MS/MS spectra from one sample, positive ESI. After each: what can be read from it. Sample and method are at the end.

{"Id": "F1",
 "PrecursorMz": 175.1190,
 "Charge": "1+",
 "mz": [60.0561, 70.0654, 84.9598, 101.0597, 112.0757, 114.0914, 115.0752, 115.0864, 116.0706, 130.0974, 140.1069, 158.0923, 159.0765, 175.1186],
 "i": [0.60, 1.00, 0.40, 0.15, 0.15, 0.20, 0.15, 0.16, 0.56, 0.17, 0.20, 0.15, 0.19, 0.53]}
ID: The ion is C6H15N4O2+. Likely class: Carboxylic acids and derivatives. (p = 1.00). Observed at 18 s.
Peak formulas, by exact mass: 175.1186: C6H15N4O2+ (precursor); 158.0923: C6H12N3O2+ (NH3 lost); 130.0974: C5H12N3O+ (CH3NO lost); 116.0706: C5H10NO2+ (CH5N3 lost); 115.0864: C5H11N2O+ (CH4N2O lost); 70.0654: C4H8N+

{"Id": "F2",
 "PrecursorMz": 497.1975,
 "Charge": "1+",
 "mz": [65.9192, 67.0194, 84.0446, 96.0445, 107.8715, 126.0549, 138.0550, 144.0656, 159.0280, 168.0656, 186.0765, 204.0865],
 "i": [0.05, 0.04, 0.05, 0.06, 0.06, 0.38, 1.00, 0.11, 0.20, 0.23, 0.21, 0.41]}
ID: Level 2: (NAG)(NAM)-None | C19H32N2O13 | [M+H]+ | CC(=O)NC1C(OC2C(CO)OC(O)C(NC(C)=O)C2OC(C)C(=O)O)OC(CO)C(O)C1O. Belongs to Organooxygen compounds. Observed at 22 s.
Peak formulas, by exact mass: 204.0865: C8H14NO5+ HexNAc oxonium; 186.0765: C8H12NO4+; 168.0656: C8H10NO3+; 144.0656: C6H10NO3+; 138.0550: C7H8NO2+; 126.0549: C6H8NO2+

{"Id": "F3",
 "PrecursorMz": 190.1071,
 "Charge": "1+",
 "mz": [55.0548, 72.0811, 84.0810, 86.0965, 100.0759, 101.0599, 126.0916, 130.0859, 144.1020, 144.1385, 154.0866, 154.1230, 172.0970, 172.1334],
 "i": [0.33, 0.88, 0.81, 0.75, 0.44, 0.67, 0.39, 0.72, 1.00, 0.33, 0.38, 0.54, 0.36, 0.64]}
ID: The ion is C8H16NO4+. Likely class: Carboxylic acids and derivatives. (p = 1.00). Observed at 27 s.
Peak formulas, by exact mass: 172.0970: C8H14NO3+ (H2O lost); 154.0866: C8H12NO2+ (2 H2O lost); 144.1020: C7H14NO2+ (CH2O2 lost); 130.0859: C6H12NO2+ (C2H4O2 lost); 126.0916: C7H12NO+ (CH2O2 + H2O lost); 101.0599: C5H9O2+ (C3H7NO2 lost); 100.0759: C5H10NO+ (C3H6O3 lost); 86.0965: C5H12N+; 84.0810: C5H10N+; 72.0811: C4H10N+; 55.0548: C4H7+

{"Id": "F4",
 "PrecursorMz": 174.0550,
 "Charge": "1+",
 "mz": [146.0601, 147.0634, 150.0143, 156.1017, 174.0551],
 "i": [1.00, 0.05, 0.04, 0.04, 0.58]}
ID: Likely formula C10H7NO2 ([M+H]+, ion C10H8NO2+). (p = 0.99). Observed at 72 s.
Peak formulas, by exact mass: 174.0551: C10H8NO2+ (precursor); 146.0601: C9H8NO+ (CO lost)
Candidates for C10H7NO2 [M+H]+, with the chance of each: 49% 2-quinolinecarboxylic acid, O=C(O)c1ccc2ccccc2n1; 51% other

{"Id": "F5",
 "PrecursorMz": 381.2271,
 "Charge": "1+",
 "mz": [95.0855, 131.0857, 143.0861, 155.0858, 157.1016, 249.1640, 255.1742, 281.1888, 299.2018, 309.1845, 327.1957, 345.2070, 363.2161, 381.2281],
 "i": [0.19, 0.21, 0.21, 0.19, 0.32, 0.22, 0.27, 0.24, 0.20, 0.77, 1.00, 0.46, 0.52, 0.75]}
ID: The ion is C21H33O6+. (p = 1.00). Observed at 115 s.
Peak formulas, by exact mass: 381.2281: C21H33O6+ (precursor); 363.2161: C21H31O5+ (H2O lost); 345.2070: C21H29O4+ (2 H2O lost); 327.1957: C21H27O3+ (3 H2O lost); 309.1845: C21H25O2+ (H8O4 lost); 299.2018: C20H27O2+ (CH6O4 lost); 255.1742: C18H23O+; 249.1640: C19H21+; 157.1016: C12H13+; 155.0858: C12H11+; 143.0861: C11H11+; 131.0857: C10H11+; 95.0855: C7H11+

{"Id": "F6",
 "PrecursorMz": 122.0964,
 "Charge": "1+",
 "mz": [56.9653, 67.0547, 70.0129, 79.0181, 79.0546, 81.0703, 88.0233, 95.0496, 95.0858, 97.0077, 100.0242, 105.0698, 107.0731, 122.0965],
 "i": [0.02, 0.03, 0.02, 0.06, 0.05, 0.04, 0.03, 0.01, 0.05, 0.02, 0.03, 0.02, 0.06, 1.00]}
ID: The ion is C8H12N+. (p = 0.98). Observed at 128 s.
Peak formulas, by exact mass: 122.0965: C8H12N+ (precursor); 107.0731: C7H9N+•; 105.0698: C8H9+ (NH3 lost); 95.0858: C7H11+ (HCN lost); 81.0703: C6H9+ (C2H3N lost); 79.0546: C6H7+ (C2H5N lost); 67.0547: C5H7+ (C3H5N lost)

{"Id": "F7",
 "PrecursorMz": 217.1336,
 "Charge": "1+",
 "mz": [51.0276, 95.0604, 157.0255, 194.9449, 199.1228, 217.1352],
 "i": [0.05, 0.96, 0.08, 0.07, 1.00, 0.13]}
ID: Likely formula C13H16N2O ([M+H]+, ion C13H17N2O+). (p = 0.88). Observed at 129 s.
Peak formulas, by exact mass: 217.1352: C13H17N2O+ (precursor); 199.1228: C13H15N2+ (H2O lost); 95.0604: C5H7N2+
Candidates for C13H16N2O [M+H]+, with the chance of each: 25% [3-[1-(1H-imidazol-5-yl)ethyl]-2-methylphenyl]methanol, Cc1c(CO)cccc1C(C)c1cnc[nH]1; 3% Cc1cccc(C(C)c2cnc[nH]2)c1CO (in silico); 72% other

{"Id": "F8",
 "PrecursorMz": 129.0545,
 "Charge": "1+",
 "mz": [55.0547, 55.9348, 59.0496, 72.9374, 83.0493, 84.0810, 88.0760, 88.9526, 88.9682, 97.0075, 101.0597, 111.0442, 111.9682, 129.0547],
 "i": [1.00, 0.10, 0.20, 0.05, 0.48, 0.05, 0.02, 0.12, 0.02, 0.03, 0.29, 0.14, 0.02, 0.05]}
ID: Likely formula C6H8O3 ([M+H]+, ion C6H9O3+). Likely class: Lactones. (p = 0.80). Observed at 152 s.
Peak formulas, by exact mass: 129.0547: C6H9O3+ (precursor); 111.0442: C6H7O2+ (H2O lost); 101.0597: C5H9O2+ (CO lost); 83.0493: C5H7O+ (CH2O2 lost); 59.0496: C3H7O+ (C3H2O2 lost); 55.0547: C4H7+ (C2H2O3 lost)
Candidates for C6H8O3 [M+H]+, with the chance of each: 14% Oxepane-2,7-dione, O=C1CCCCC(=O)O1; 86% other

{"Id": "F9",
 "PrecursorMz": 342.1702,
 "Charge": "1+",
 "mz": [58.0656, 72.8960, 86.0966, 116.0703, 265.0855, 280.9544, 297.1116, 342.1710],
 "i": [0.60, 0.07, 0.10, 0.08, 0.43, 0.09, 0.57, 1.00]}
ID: The ion is C20H24NO4+. Likely class: Aporphines. (p = 1.00). Observed at 154 s.
Peak formulas, by exact mass: 342.1710: C20H24NO4+ (precursor); 297.1116: C18H17O4+ (C2H7N lost); 265.0855: C17H13O3+ (C3H11NO lost); 116.0703: C5H10NO2+; 86.0966: C5H12N+; 58.0656: C3H8N+

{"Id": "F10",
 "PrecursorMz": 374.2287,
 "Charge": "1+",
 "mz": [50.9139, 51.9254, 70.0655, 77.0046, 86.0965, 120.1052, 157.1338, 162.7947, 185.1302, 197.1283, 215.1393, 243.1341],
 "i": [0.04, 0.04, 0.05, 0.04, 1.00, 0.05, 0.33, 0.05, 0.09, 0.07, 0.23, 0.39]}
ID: Likely formula C17H31N3O6 ([M+H]+, ion C17H32N3O6+). (p = 0.92). Observed at 167 s.
Peak formulas, by exact mass: 243.1341: C11H19N2O4+; 215.1393: C10H19N2O3+; 197.1283: C10H17N2O2+; 157.1338: C8H17N2O+; 86.0965: C5H12N+; 70.0655: C4H8N+

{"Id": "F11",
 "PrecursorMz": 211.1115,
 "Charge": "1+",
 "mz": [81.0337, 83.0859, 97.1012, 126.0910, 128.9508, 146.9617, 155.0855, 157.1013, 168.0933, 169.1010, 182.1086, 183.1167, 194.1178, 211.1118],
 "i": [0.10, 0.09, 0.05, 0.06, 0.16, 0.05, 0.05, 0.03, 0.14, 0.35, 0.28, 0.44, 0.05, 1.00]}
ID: The ion is C15H15O+. (p = 0.95). Observed at 169 s.
Peak formulas, by exact mass: 211.1118: C15H15O+ (precursor); 183.1167: C14H15+ (CO lost); 182.1086: C14H14+•; 169.1010: C13H13+ (C2H2O lost); 168.0933: C13H12+•; 157.1013: C12H13+ (C3H2O lost); 155.0855: C12H11+ (C3H4O lost); 81.0337: C5H5O+

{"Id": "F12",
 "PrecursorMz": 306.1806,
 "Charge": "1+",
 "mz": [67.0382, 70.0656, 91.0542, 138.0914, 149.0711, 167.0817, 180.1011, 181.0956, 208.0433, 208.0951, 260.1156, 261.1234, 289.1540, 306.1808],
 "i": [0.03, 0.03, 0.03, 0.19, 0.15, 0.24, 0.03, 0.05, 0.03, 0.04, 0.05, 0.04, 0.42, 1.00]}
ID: Tentative composition C16H24N3O3+. (p = 0.65). Observed at 170 s.
Peak formulas, by exact mass: 306.1808: C16H24N3O3+ (precursor); 289.1540: C16H21N2O3+ (NH3 lost); 261.1234: C14H17N2O3+ (C2H7N lost); 260.1156: C14H16N2O3+•; 180.1011: C10H14NO2+; 167.0817: C8H11N2O2+; 149.0711: C8H9N2O+; 138.0914: C8H12NO+; 91.0542: C7H7+; 70.0656: C4H8N+

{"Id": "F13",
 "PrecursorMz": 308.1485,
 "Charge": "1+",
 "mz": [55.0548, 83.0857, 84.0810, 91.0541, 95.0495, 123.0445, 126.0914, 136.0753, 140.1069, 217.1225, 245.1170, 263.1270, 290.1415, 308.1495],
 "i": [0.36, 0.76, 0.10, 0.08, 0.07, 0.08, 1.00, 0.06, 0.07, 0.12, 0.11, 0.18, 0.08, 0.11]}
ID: The ion is C16H22NO5+. (p = 0.94). Observed at 174 s.
Peak formulas, by exact mass: 308.1495: C16H22NO5+ (precursor); 263.1270: C15H19O4+ (CH3NO lost); 245.1170: C15H17O3+ (CH5NO2 lost); 217.1225: C14H17O2+ (C2H5NO3 lost); 140.1069: C8H14NO+; 136.0753: C8H10NO+; 126.0914: C7H12NO+; 123.0445: C7H7O2+; 95.0495: C6H7O+; 91.0541: C7H7+; 84.0810: C5H10N+; 83.0857: C6H11+; 55.0548: C4H7+

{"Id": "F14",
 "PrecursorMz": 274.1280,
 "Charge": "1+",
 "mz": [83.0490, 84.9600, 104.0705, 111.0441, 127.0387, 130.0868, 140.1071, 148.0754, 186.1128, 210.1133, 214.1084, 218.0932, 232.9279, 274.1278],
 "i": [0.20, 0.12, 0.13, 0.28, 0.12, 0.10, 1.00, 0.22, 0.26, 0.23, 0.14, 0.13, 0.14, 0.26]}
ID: The ion is C12H20NO6+. (p = 0.93). Observed at 181 s.
Peak formulas, by exact mass: 274.1278: C12H20NO6+ (precursor); 214.1084: C10H16NO4+ (C2H4O2 lost); 210.1133: C11H16NO3+ (CH2O2 + H2O lost); 186.1128: C9H16NO3+ (C3H4O3 lost); 148.0754: C9H10NO+; 140.1071: C8H14NO+; 130.0868: C6H12NO2+; 127.0387: C6H7O3+; 111.0441: C6H7O2+; 104.0705: C4H10NO2+; 83.0490: C5H7O+

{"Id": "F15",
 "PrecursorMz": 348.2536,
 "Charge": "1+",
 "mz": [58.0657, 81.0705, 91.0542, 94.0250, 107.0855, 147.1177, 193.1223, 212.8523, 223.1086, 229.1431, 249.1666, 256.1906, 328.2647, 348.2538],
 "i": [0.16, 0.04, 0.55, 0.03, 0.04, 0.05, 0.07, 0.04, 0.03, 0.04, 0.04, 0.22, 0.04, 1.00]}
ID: The ion is C21H34NO3+. (p = 1.00). Observed at 185 s.
Peak formulas, by exact mass: 348.2538: C21H34NO3+ (precursor); 256.1906: C14H26NO3+ (C7H8 lost); 193.1223: C12H17O2+; 147.1177: C11H15+; 107.0855: C8H11+; 91.0542: C7H7+; 81.0705: C6H9+; 58.0657: C3H8N+

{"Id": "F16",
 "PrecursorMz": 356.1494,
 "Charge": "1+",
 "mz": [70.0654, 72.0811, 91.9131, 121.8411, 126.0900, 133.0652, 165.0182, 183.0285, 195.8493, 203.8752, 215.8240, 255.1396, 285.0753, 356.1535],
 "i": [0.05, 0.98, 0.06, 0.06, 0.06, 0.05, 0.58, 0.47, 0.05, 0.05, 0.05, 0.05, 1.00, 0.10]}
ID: Likely formula C20H21NO5 ([M+H]+, ion C20H22NO5+). (p = 0.93). Observed at 197 s.
Peak formulas, by exact mass: 356.1535: C20H22NO5+ (precursor); 285.0753: C16H13O5+ (C4H9N lost); 183.0285: C8H7O5+; 165.0182: C8H5O4+; 133.0652: C9H9O+; 72.0811: C4H10N+; 70.0654: C4H8N+

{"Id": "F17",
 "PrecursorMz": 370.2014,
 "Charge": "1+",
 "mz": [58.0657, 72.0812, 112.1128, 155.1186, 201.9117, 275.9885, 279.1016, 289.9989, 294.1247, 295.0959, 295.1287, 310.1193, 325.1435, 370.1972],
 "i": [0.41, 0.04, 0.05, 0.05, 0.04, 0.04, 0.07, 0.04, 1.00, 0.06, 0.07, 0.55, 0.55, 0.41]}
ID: Likely formula C22H28NO4 ([M]+, ion C22H28NO4+). Likely class: 6,6a-secoaporphines. (p = 0.70). Observed at 205 s.
Peak formulas, by exact mass: 370.1972: C22H28NO4+ (precursor); 325.1435: C20H21O4+ (C2H7N lost); 310.1193: C19H18O4+•; 294.1247: C19H18O3+•; 112.1128: C7H14N+; 72.0812: C4H10N+; 58.0657: C3H8N+
Candidates, with the chance of each: 7% COc1cc2ccc3c(CCN(C)C)cc(OC)c(OC)c3c2cc1OC as [M+H]+; 6% N-Methylglaucine, COc1cc2c(cc1OC)-c1c(OC)c(OC)cc3c1C(C2)[N+](C)(C)CC3 as [M]+; 4% O,O'-Dimethylmagnoflorine, COc1ccc2c(c1OC)-c1c(OC)c(OC)cc3c1C(C2)[N+](C)(C)CC3 as [M]+; 83% other

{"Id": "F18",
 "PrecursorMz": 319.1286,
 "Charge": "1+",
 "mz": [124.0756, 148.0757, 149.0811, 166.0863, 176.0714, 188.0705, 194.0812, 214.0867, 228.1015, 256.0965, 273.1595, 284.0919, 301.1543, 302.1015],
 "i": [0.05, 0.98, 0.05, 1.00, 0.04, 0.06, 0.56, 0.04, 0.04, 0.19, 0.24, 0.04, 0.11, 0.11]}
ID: Tentative composition C16H19N2O5+. (p = 0.59). Observed at 210 s.
Peak formulas, by exact mass: 302.1015: C16H16NO5+ (NH3 lost); 284.0919: C16H14NO4+ (H2O + NH3 lost); 256.0965: C15H14NO3+ (CH5NO2 lost); 228.1015: C14H14NO2+ (C2H5NO3 lost); 194.0812: C10H12NO3+; 188.0705: C11H10NO2+; 176.0714: C10H10NO2+; 166.0863: C9H12NO2+; 148.0757: C9H10NO+; 124.0756: C7H10NO+

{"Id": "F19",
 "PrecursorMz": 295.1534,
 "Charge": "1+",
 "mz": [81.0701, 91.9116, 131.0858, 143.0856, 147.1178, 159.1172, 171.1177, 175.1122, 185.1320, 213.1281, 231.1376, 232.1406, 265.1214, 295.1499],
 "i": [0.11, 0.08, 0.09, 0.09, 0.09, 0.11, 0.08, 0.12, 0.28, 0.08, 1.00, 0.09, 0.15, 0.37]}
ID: Likely formula C16H22O5 ([M+H]+, ion C16H23O5+). (p = 0.93). Observed at 214 s.
Peak formulas, by exact mass: 231.1376: C15H19O2+ (CH2O2 + H2O lost); 213.1281: C15H17O+ (CH6O4 lost); 185.1320: C14H17+; 175.1122: C12H15O+; 171.1177: C13H15+; 159.1172: C12H15+; 147.1178: C11H15+; 143.0856: C11H11+; 131.0858: C10H11+; 81.0701: C6H9+
Candidates for C16H22O5 [M+H]+, with the chance of each: 22% Oidiolactone e, CC1(C(=O)O)CCCC2(C)C3CC(=O)OCC3(O)C=CC12; 18% Oidiolactone F, CC1(C(=O)O)CCCC2(C)C1CC=C1COC(=O)CC12O; 3% CC1CCC2C(C)C(=O)OC3OC4(C)CCC1C32C(=O)O4; 57% other

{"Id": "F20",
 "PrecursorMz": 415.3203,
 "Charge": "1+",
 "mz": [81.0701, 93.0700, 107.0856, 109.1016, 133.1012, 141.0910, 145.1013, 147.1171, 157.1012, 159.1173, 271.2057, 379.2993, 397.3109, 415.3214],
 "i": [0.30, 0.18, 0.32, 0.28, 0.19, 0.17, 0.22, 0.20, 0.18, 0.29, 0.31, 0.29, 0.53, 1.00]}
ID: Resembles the [M+H-2H2O]+ spectrum of 2alpha,3beta,12alpha,21,24(R),25-Hexahydroxylanost-8-ene (CC(C)(O)C(O)CCC(CO)C1CCC2(C)C3=C(CC(O)C12C)C1(C)CC(O)C(O)C(C)(C)C1CC3, m/z 473.3625); the precursor differs by -C3H6O. 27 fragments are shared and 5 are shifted. Ion formula C27H43O3+. Treat the relationship as a lead only. Observed at 217 s.
Peak formulas, by exact mass: 415.3214: C27H43O3+ (precursor); 397.3109: C27H41O2+ (H2O lost); 379.2993: C27H39O+ (2 H2O lost); 271.2057: C19H27O+; 159.1173: C12H15+; 157.1012: C12H13+; 147.1171: C11H15+; 145.1013: C11H13+; 133.1012: C10H13+; 109.1016: C8H13+; 107.0856: C8H11+; 93.0700: C7H9+; 81.0701: C6H9+

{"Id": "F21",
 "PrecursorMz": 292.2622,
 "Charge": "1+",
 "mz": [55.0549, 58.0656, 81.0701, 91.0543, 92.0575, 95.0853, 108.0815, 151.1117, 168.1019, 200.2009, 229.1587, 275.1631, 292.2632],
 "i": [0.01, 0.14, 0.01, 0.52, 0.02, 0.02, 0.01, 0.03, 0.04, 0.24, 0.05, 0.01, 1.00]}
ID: Likely formula C19H34NO ([M]+, ion C19H34NO+). Likely class: Benzene and substituted derivatives. (p = 0.95). Observed at 231 s.
Peak formulas, by exact mass: 292.2632: C19H34NO+ (precursor); 200.2009: C12H26NO+ (C7H8 lost); 151.1117: C10H15O+; 91.0543: C7H7+; 58.0656: C3H8N+
Candidates for C19H34NO [M]+, with the chance of each: 22% C[N+](C)(CCCCCCCCCCO)Cc1ccccc1 (in silico); 78% other

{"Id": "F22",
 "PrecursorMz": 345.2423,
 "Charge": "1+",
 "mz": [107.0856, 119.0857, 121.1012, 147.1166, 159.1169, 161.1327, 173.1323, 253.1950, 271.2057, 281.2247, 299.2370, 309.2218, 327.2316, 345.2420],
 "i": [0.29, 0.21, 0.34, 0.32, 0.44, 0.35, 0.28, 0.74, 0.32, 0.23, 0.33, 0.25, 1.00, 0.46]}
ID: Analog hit: 3-alpha-7-beta-12-keto | CC(CCC(=O)O)C1CCC2C3C(O)CC4CC(O)CCC4(C)C3CC(=O)C12C | [M+H-2H2O]+ | delta -26.0157 | -C2H2. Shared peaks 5, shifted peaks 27. Ion formula C22H33O3+. The formula is firmer than the structure. Observed at 237 s.
Peak formulas, by exact mass: 345.2420: C22H33O3+ (precursor); 327.2316: C22H31O2+ (H2O lost); 309.2218: C22H29O+ (2 H2O lost); 299.2370: C21H31O+ (CH2O2 lost); 253.1950: C19H25+ (C3H8O3 lost); 173.1323: C13H17+; 161.1327: C12H17+; 159.1169: C12H15+; 147.1166: C11H15+; 121.1012: C9H13+; 119.0857: C9H11+; 107.0856: C8H11+

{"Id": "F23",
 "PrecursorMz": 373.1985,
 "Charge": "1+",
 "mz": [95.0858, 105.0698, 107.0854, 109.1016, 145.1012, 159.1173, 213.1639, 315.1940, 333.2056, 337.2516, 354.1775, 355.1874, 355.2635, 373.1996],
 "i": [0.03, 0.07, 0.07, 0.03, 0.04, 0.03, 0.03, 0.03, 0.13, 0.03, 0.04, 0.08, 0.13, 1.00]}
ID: Likely formula C20H30O5 ([M+Na]+, ion C20H30NaO5+). (p = 0.98). Observed at 238 s.
Peak formulas, by exact mass: 373.1996: C20H30NaO5+ (precursor); 355.1874: C20H28NaO4+ (H2O lost); 333.2056: C20H29O4+ (HNaO lost); 315.1940: C18H28NaO3+ (C2H2O2 lost); 213.1639: C16H21+; 159.1173: C12H15+; 145.1012: C11H13+; 109.1016: C8H13+; 107.0854: C8H11+; 105.0698: C8H9+; 95.0858: C7H11+

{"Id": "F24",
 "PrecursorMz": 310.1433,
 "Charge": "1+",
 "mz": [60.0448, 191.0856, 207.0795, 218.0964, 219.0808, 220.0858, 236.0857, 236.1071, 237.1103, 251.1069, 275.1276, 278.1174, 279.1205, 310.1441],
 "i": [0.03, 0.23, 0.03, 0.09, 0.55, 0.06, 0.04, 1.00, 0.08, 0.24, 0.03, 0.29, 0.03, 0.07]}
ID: Likely formula C19H19NO3 ([M+H]+, ion C19H20NO3+). (p = 0.95). Observed at 266 s.
Peak formulas, by exact mass: 310.1441: C19H20NO3+ (precursor); 278.1174: C18H16NO2+ (CH4O lost); 251.1069: C17H15O2+ (C2H5NO lost); 236.1071: C16H14NO+ (C3H6O2 lost); 219.0808: C16H11O+ (C3H9NO2 lost); 218.0964: C16H12N+ (C3H8O3 lost); 191.0856: C15H11+

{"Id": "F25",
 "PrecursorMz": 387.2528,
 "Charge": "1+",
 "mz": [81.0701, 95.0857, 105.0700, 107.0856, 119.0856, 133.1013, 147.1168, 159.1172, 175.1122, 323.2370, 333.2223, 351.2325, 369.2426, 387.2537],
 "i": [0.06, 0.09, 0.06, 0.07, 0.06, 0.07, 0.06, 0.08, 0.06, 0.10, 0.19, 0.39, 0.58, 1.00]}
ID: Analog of Carda-5,20(22)-dienolide, 3,14-dihydroxy-, (3beta,9xi)- (CC12CCC(O)CC1=CCC1C2CCC2(C)C(C3=CC(=O)OC3)CCC12O); mass difference +14.0157, +CH2. 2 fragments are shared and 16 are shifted. So [M+H]+ of C24H34O4. The formula is firmer than the structure. Observed at 267 s.
Peak formulas, by exact mass: 387.2537: C24H35O4+ (precursor); 369.2426: C24H33O3+ (H2O lost); 351.2325: C24H31O2+ (2 H2O lost); 333.2223: C24H29O+ (3 H2O lost); 323.2370: C23H31O+ (CH2O2 + H2O lost); 159.1172: C12H15+; 147.1168: C11H15+; 133.1013: C10H13+; 119.0856: C9H11+; 107.0856: C8H11+; 105.0700: C8H9+; 95.0857: C7H11+; 81.0701: C6H9+

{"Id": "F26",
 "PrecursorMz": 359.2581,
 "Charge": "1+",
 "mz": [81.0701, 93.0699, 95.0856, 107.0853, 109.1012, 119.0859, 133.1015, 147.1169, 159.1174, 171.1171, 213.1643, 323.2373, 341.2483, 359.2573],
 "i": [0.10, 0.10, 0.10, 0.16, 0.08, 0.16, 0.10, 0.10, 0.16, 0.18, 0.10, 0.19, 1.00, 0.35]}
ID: Level 3: related to the [M+H-H2O]+ ion of Deoxycholic acid, CC(CCC(=O)O)C1CCC2C3CCC4CC(O)CCC4(C)C3CC(O)C12C, with -CH4 (-16.0313 Da). 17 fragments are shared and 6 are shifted. That gives C23H35O3+. The formula is firmer than the structure. Observed at 273 s.
Peak formulas, by exact mass: 359.2573: C23H35O3+ (precursor); 341.2483: C23H33O2+ (H2O lost); 323.2373: C23H31O+ (2 H2O lost); 171.1171: C13H15+; 159.1174: C12H15+; 147.1169: C11H15+; 133.1015: C10H13+; 119.0859: C9H11+; 109.1012: C8H13+; 107.0853: C8H11+; 95.0856: C7H11+; 93.0699: C7H9+; 81.0701: C6H9+

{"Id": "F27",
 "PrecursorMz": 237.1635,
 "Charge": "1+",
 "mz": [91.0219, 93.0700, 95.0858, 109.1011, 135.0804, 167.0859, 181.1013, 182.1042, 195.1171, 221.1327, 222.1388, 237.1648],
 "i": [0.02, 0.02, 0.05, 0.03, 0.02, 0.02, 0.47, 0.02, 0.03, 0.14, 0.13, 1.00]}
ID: The ion is C18H21+. (p = 0.93). Observed at 276 s.
Peak formulas, by exact mass: 237.1648: C18H21+ (precursor); 221.1327: C17H17+ (CH4 lost); 195.1171: C15H15+ (C3H6 lost); 181.1013: C14H13+ (C4H8 lost); 167.0859: C13H11+ (C5H10 lost); 109.1011: C8H13+; 95.0858: C7H11+; 93.0700: C7H9+

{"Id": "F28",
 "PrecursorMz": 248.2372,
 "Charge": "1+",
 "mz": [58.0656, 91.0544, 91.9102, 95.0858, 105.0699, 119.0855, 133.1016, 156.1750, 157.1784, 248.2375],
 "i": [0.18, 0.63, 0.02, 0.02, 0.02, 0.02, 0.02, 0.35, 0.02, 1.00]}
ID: The ion is C17H30N+. Likely class: Benzene and substituted derivatives. (p = 1.00). Observed at 282 s.
Peak formulas, by exact mass: 248.2375: C17H30N+ (precursor); 156.1750: C10H22N+ (C7H8 lost); 91.0544: C7H7+; 58.0656: C3H8N+

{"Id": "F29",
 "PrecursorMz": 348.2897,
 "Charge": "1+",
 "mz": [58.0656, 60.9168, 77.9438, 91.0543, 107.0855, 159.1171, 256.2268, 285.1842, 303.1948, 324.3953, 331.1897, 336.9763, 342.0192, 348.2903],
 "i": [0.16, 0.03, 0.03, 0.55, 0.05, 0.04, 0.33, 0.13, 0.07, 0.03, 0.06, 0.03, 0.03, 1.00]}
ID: Likely formula C22H38NO2 ([M]+, ion C22H38NO2+). Likely class: Benzene and substituted derivatives. (p = 0.95). Observed at 283 s.
Peak formulas, by exact mass: 348.2903: C22H38NO2+ (precursor); 256.2268: C15H30NO2+ (C7H8 lost); 159.1171: C12H15+; 107.0855: C8H11+; 91.0543: C7H7+; 58.0656: C3H8N+
Candidates for C22H38NO2 [M]+, with the chance of each: 20% C[N+](C)(CCCCCCCCCCCCC(=O)O)Cc1ccccc1 (in silico); 7% Benzyl-(1-methoxycarbonyl-undecyl)-dimethyl-ammonium, CCCCCCCCCCC(C(=O)OC)[N+](C)(C)Cc1ccccc1; 73% other

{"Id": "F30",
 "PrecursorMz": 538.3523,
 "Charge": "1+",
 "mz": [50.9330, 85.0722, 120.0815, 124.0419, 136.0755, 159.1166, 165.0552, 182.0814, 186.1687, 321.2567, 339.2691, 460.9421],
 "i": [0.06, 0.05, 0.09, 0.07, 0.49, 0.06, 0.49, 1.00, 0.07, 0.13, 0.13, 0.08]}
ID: The ion is C33H48NO5+. Likely class: Steroids and steroid derivatives. (p = 0.99). Observed at 290 s.
Peak formulas, by exact mass: 339.2691: C24H35O+; 321.2567: C24H33+; 182.0814: C9H12NO3+; 165.0552: C9H9O3+; 159.1166: C12H15+; 136.0755: C8H10NO+; 120.0815: C8H10N+

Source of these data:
Organism: Rattus norvegicus
Mass spectrometer: Q Exactive
Preparation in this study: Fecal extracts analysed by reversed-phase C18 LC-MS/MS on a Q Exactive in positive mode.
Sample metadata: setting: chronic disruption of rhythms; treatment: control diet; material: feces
Project: ONR Primary - Rat - fecal
